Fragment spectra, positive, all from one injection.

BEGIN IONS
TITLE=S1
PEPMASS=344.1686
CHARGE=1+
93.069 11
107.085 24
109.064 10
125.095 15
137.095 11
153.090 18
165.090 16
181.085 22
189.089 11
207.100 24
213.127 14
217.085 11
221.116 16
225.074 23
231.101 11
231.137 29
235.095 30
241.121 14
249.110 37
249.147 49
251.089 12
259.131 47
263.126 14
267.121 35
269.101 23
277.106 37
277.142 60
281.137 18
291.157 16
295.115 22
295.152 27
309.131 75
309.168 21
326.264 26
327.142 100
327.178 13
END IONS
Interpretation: C16H26NO7+; most likely C16H22O7 as [M+NH4]+. No structure assigned. (p = 0.96). RT 6.3 min.
Assigned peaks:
327.142 C16H23O7+
309.131 C16H21O6+
295.115 C15H19O6+
281.137 C15H21O5+
277.106 C15H17O5+
269.101 C13H17O6+
267.121 C14H19O5+
263.126 C15H19O4+
251.089 C13H15O5+
249.147 C15H21O3+
249.110 C14H17O4+
235.095 C13H15O4+
231.137 C15H19O2+
231.101 C14H15O3+
225.074 C11H13O5+
221.116 C13H17O3+
217.085 C13H13O3+
213.127 C15H17O+
207.100 C12H15O3+
189.089 C12H13O2+
181.085 C10H13O3+
165.090 C10H13O2+
153.090 C9H13O2+
137.095 C9H13O+
125.095 C8H13O+
109.064 C7H9O+
107.085 C8H11+
93.069 C7H9+

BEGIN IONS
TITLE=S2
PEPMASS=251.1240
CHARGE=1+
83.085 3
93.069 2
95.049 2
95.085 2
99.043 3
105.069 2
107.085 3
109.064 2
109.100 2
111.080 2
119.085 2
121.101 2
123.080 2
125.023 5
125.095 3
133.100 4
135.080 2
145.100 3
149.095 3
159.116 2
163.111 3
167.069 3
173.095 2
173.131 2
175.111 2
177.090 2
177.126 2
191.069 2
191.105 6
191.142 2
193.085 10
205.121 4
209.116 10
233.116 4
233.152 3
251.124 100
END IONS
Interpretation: C12H20NaO4+; most likely C12H20O4 as [M+Na]+. No structure assigned. Another ion of the same compound would help confirm this. (p = 0.90). RT 6.3 min.
Assigned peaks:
251.124 C12H20NaO4+ precursor
209.116 C12H17O3+
191.105 C12H15O2+
177.126 C12H17O+
177.090 C11H13O2+
175.111 C12H15O+
173.095 C12H13O+
167.069 C9H11O3+
163.111 C11H15O+
159.116 C12H15+
149.095 C10H13O+
145.100 C11H13+
135.080 C9H11O+
133.100 C10H13+
125.095 C8H13O+
125.023 C6H5O3+
123.080 C8H11O+
121.101 C9H13+
119.085 C9H11+
111.080 C7H11O+
109.100 C8H13+
109.064 C7H9O+
107.085 C8H11+
105.069 C8H9+
99.043 C5H7O2+
95.085 C7H11+
95.049 C6H7O+
93.069 C7H9+
83.085 C6H11+

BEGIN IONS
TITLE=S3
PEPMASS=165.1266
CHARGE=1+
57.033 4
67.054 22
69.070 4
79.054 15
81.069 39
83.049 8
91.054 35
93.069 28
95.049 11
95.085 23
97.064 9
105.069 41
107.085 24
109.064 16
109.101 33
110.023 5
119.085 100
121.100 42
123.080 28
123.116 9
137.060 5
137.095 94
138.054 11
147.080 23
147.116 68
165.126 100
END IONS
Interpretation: Composition C11H17O+; not identified further. Class: Organooxygen compounds. Possibly formed in the source. (p = 1.00). RT 6.4 min.
Assigned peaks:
165.126 C11H17O+ precursor
147.116 C11H15+
137.095 C9H13O+
123.116 C9H15+
123.080 C8H11O+
121.100 C9H13+
119.085 C9H11+
109.101 C8H13+
109.064 C7H9O+
107.085 C8H11+
105.069 C8H9+
97.064 C6H9O+
95.085 C7H11+
95.049 C6H7O+
93.069 C7H9+
91.054 C7H7+
83.049 C5H7O+
81.069 C6H9+
79.054 C6H7+
69.070 C5H9+
67.054 C5H7+
57.033 C3H5O+

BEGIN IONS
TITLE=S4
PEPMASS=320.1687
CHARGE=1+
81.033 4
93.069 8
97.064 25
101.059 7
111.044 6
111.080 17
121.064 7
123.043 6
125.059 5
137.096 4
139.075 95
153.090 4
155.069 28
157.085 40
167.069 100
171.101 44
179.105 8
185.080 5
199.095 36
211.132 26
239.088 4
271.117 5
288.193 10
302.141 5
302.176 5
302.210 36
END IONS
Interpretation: C14H26NO7+; most likely C14H22O7 as [M+NH4]+. No structure assigned. (p = 0.99). RT 6.4 min.
Assigned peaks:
271.117 C13H19O6+
211.132 C12H19O3+
199.095 C10H15O4+
185.080 C9H13O4+
179.105 C11H15O2+
171.101 C9H15O3+
167.069 C9H11O3+
157.085 C8H13O3+
155.069 C8H11O3+
153.090 C9H13O2+
139.075 C8H11O2+
137.096 C9H13O+
125.059 C7H9O2+
123.043 C7H7O2+
121.064 C8H9O+
111.080 C7H11O+
111.044 C6H7O2+
101.059 C5H9O2+
97.064 C6H9O+
93.069 C7H9+
81.033 C5H5O+

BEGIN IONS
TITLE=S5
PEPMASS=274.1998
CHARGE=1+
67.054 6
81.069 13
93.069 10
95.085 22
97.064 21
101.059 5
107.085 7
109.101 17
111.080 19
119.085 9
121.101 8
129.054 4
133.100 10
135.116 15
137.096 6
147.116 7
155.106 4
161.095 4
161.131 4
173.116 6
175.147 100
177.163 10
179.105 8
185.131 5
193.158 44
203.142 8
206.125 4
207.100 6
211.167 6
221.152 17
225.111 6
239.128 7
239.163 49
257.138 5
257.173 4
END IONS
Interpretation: C14H28NO4+; most likely C14H24O4 as [M+NH4]+. No structure assigned. (p = 0.98). RT 6.4 min.
Assigned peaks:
257.173 C14H25O4+
239.163 C14H23O3+
221.152 C14H21O2+
211.167 C13H23O2+
203.142 C14H19O+
193.158 C13H21O+
185.131 C14H17+
179.105 C11H15O2+
177.163 C13H21+
175.147 C13H19+
173.116 C9H17O3+
161.131 C12H17+
161.095 C11H13O+
155.106 C9H15O2+
147.116 C11H15+
137.096 C9H13O+
135.116 C10H15+
133.100 C10H13+
129.054 C6H9O3+
121.101 C9H13+
119.085 C9H11+
111.080 C7H11O+
109.101 C8H13+
107.085 C8H11+
101.059 C5H9O2+
97.064 C6H9O+
95.085 C7H11+
93.069 C7H9+
81.069 C6H9+
67.054 C5H7+

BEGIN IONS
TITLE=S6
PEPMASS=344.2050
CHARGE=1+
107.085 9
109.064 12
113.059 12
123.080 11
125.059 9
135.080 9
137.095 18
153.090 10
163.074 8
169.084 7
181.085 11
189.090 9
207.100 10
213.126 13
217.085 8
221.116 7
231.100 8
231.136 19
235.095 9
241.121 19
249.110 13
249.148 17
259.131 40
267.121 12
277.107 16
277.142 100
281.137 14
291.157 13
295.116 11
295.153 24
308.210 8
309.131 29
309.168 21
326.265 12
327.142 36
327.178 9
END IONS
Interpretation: C17H30NO6+; most likely C17H26O6 as [M+NH4]+. No structure assigned. (p = 0.97). RT 6.4 min.
Assigned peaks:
327.178 C17H27O6+
309.168 C17H25O5+
295.153 C16H23O5+
291.157 C17H23O4+
281.137 C15H21O5+
277.142 C16H21O4+
267.121 C14H19O5+
259.131 C16H19O3+
249.148 C15H21O3+
249.110 C14H17O4+
241.121 C16H17O2+
231.136 C15H19O2+
231.100 C14H15O3+
213.126 C15H17O+
189.090 C12H13O2+
181.085 C10H13O3+
169.084 C9H13O3+
163.074 C10H11O2+
153.090 C9H13O2+
137.095 C9H13O+
135.080 C9H11O+
125.059 C7H9O2+
123.080 C8H11O+
113.059 C6H9O2+
109.064 C7H9O+
107.085 C8H11+

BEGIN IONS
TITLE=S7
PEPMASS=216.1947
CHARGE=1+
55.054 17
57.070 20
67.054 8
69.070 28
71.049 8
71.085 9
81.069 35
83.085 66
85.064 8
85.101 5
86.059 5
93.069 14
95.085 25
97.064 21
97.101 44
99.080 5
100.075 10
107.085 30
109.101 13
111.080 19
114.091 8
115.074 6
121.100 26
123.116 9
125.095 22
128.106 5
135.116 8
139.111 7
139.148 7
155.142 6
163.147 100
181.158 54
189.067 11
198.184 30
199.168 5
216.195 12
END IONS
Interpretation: Composition C12H26NO2+; not identified further. Class: Fatty Acyls. (p = 1.00). RT 6.4 min.
Assigned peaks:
216.195 C12H26NO2+ precursor
199.168 C12H23O2+
198.184 C12H24NO+
181.158 C12H21O+
163.147 C12H19+
155.142 C10H19O+
139.148 C10H19+
139.111 C9H15O+
135.116 C10H15+
128.106 C7H14NO+
123.116 C9H15+
121.100 C9H13+
115.074 C6H11O2+
114.091 C6H12NO+
111.080 C7H11O+
109.101 C8H13+
107.085 C8H11+
100.075 C5H10NO+
99.080 C6H11O+
97.101 C7H13+
97.064 C6H9O+
95.085 C7H11+
93.069 C7H9+
86.059 C4H8NO+
85.101 C6H13+
85.064 C5H9O+
83.085 C6H11+
81.069 C6H9+
71.085 C5H11+
71.049 C4H7O+
69.070 C5H9+
67.054 C5H7+
57.070 C4H9+
55.054 C4H7+

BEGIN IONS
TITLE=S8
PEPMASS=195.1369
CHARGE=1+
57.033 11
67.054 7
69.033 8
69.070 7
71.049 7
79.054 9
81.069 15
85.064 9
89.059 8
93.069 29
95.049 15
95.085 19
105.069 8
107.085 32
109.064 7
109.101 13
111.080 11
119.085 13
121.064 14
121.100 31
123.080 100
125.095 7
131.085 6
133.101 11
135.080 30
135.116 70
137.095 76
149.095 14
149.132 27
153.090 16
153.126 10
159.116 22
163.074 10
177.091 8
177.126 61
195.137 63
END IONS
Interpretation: Composition C12H19O2+; not identified further. (p = 1.00). RT 6.4 min.
Assigned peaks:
195.137 C12H19O2+ precursor
177.126 C12H17O+
159.116 C12H15+
153.126 C10H17O+
153.090 C9H13O2+
149.132 C11H17+
149.095 C10H13O+
137.095 C9H13O+
135.116 C10H15+
135.080 C9H11O+
133.101 C10H13+
131.085 C10H11+
125.095 C8H13O+
123.080 C8H11O+
121.100 C9H13+
121.064 C8H9O+
119.085 C9H11+
111.080 C7H11O+
109.101 C8H13+
109.064 C7H9O+
107.085 C8H11+
105.069 C8H9+
95.085 C7H11+
95.049 C6H7O+
93.069 C7H9+
85.064 C5H9O+
81.069 C6H9+
79.054 C6H7+
71.049 C4H7O+
69.070 C5H9+
69.033 C4H5O+
67.054 C5H7+
57.033 C3H5O+

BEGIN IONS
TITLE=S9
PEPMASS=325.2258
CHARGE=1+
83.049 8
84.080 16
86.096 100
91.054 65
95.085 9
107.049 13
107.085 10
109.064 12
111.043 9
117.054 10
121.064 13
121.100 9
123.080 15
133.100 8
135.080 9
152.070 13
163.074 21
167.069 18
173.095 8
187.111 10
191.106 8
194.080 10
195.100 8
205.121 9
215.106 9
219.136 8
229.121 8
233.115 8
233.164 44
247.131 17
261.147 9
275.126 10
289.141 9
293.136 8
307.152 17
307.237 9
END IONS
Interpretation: Composition C21H29N2O+; not identified further. Class: Carboxylic acids and derivatives. (p = 0.99). RT 6.4 min.
Assigned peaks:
233.164 C14H21N2O+
187.111 C13H15O+
173.095 C12H13O+
135.080 C9H11O+
133.100 C10H13+
123.080 C8H11O+
121.100 C9H13+
121.064 C8H9O+
109.064 C7H9O+
107.085 C8H11+
107.049 C7H7O+
95.085 C7H11+
91.054 C7H7+
86.096 C5H12N+
84.080 C5H10N+
83.049 C5H7O+

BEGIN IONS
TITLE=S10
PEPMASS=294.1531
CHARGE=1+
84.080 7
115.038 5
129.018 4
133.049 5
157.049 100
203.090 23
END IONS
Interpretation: Composition C12H24NO7+; not identified further. Class: Carboxylic acids and derivatives. (p = 0.99). RT 6.4 min.
Assigned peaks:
203.090 C9H15O5+
157.049 C7H9O4+
133.049 C5H9O4+
129.018 C5H5O4+
115.038 C5H7O3+

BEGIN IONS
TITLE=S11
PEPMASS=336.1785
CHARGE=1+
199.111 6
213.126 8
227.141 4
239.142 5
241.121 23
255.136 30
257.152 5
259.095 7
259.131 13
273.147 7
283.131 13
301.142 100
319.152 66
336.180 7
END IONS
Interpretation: C18H26NO5+; most likely C18H22O5 as [M+NH4]+. No structure assigned. (p = 0.99). RT 6.4 min.
Assigned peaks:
336.180 C18H26NO5+ precursor
319.152 C18H23O5+
301.142 C18H21O4+
283.131 C18H19O3+
273.147 C17H21O3+
259.131 C16H19O3+
259.095 C15H15O4+
257.152 C17H21O2+
255.136 C17H19O2+
241.121 C16H17O2+
239.142 C17H19O+
227.141 C16H19O+
213.126 C15H17O+
199.111 C14H15O+

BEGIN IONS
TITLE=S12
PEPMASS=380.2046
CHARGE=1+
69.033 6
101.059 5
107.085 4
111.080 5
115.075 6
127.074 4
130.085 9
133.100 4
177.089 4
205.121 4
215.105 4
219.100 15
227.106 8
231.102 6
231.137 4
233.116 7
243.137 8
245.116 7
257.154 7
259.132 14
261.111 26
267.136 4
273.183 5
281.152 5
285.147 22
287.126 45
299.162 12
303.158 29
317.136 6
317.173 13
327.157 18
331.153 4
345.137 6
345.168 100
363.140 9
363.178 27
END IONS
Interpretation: Composition C20H30NO6+; not identified further. (p = 1.00). RT 6.4 min.
Assigned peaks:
363.178 C20H27O6+
345.168 C20H25O5+
331.153 C19H23O5+
327.157 C20H23O4+
317.173 C19H25O4+
317.136 C18H21O5+
303.158 C18H23O4+
299.162 C19H23O3+
287.126 C17H19O4+
285.147 C18H21O3+
281.152 C19H21O2+
273.183 C18H25O2+
267.136 C18H19O2+
261.111 C15H17O4+
259.132 C16H19O3+
245.116 C15H17O3+
243.137 C16H19O2+
233.116 C14H17O3+
231.137 C15H19O2+
219.100 C13H15O3+
215.105 C14H15O2+
205.121 C13H17O2+
177.089 C11H13O2+
133.100 C10H13+
127.074 C7H11O2+
115.075 C6H11O2+
111.080 C7H11O+
107.085 C8H11+
101.059 C5H9O2+
69.033 C4H5O+

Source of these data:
Listed for the study as a whole: environmental samples, Synechococcus
Mass spectrometer: Q Exactive Plus
Study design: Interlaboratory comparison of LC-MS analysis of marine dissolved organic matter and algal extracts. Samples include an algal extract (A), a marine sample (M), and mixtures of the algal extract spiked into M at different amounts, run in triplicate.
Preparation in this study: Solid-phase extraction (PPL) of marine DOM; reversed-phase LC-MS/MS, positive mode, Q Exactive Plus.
Sample metadata: method: positive mode MS2, Q Exactive Plus; material: marine dissolved organic matter mixed with algal extract
Project: DOM Inter-Laboratory-LCMS-2021-Lab030
MassIVE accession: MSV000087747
